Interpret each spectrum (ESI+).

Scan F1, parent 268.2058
strong (>30%): 268.206 [C19H26N+ (precursor)]
medium (5-30%): 71.086 [C5H11+ (loss of C14H15N)] 130.065 [C9H8N+ (loss of C10H18)] 144.081 [C10H10N+ (loss of C9H16)] 156.081 [C11H10N+ (loss of C8H16)] 168.081 [C12H10N+ (loss of C7H16)] 169.088 [C12H11N+•] 170.096 [C12H12N+ (loss of C7H14)] 184.112 [C13H14N+ (loss of C6H12)] 198.129
weak (<5%): 86.096 [C5H12N+ (loss of C14H14)] 95.085 [C7H11+ (loss of C12H15N)] 143.086 [C11H11+ (loss of C8H15N)] 183.104 [C13H13N+•]
Interpretation: Ion formula C19H26N+; adduct and structure open. Confidence 0.97. RT = 302 s

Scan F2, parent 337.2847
strong (>30%): 337.285 [C20H37N2O2+ (precursor)]
medium (5-30%): 319.274 [C20H35N2O+ (loss of H2O)]
weak (<5%): 67.054 [C5H7+] 71.086 [C5H11+] 79.054 [C6H7+] 84.081 [C5H10N+] 93.069 [C7H9+] 95.085 [C7H11+] 105.070 [C8H9+] 144.080 [C10H10N+ (loss of C10H27NO2)] 151.111 [C10H15O+ (loss of C10H22N2O)] 296.259 [C18H34NO2+ (loss of C2H3N)] 319.222 319.230
Interpretation: Ion formula C20H37N2O2+; adduct and structure open. Confidence 0.97. RT = 303 s

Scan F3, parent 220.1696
strong (>30%): 88.112 [C5H14N+ (loss of C9H8O)] 105.070 [C8H9+ (loss of C6H13NO)] 220.169 [C14H22NO+ (precursor)]
medium (5-30%): 71.086 [C5H11+ (loss of C9H11NO)] 91.054 [C7H7+ (loss of C7H15NO)] 122.096 [C8H12N+ (loss of C6H10O)]
weak (<5%): 81.070 [C6H9+ (loss of C8H13NO)] 133.065
Interpretation: C14H22NO+; most likely C14H21NO as [M+H]+. No structure assigned. Confidence 0.99. RT = 301 s

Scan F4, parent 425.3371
strong (>30%): 84.081 [C5H10N+] 129.102 [C6H13N2O+] 130.086 [C6H12NO2+] 425.338 [C24H45N2O4+ (precursor)]
medium (5-30%): 71.086 [C5H11+] 81.070 [C6H9+] 99.080 [C6H11O+] 105.070 147.113 [C6H15N2O2+]
weak (<5%): 67.055 [C5H7+] 95.085 [C7H11+] 128.070 294.241 389.318
Interpretation: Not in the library, but it fragments like FA 16:1 amide of lysine offset by +42.0106 = +C2H2O. Likely C24H44N2O4, observed as [M+H]+. The scaffold is a hypothesis. RT = 304 s

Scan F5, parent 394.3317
strong (>30%): 170.190 [C11H24N+] 228.195 [C13H26NO2+ (loss of C11H18O)] 394.332 [C24H44NO3+ (precursor)]
medium (5-30%): 84.081 [C5H10N+] 86.097 [C5H12N+] 100.112 [C6H14N+] 105.070 [C8H9+] 114.128 [C7H16N+] 242.212 [C14H28NO2+ (loss of C10H16O)]
weak (<5%): 69.070 [C5H9+] 154.122 [C9H16NO+] 207.139 [C13H19O2+ (loss of C11H25NO)] 336.287 376.287
Interpretation: Ion formula probably C24H44NO3+. Confidence 0.71. RT = 301 s

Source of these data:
Source given for the study: environmental samples
MS platform: Q Exactive
Study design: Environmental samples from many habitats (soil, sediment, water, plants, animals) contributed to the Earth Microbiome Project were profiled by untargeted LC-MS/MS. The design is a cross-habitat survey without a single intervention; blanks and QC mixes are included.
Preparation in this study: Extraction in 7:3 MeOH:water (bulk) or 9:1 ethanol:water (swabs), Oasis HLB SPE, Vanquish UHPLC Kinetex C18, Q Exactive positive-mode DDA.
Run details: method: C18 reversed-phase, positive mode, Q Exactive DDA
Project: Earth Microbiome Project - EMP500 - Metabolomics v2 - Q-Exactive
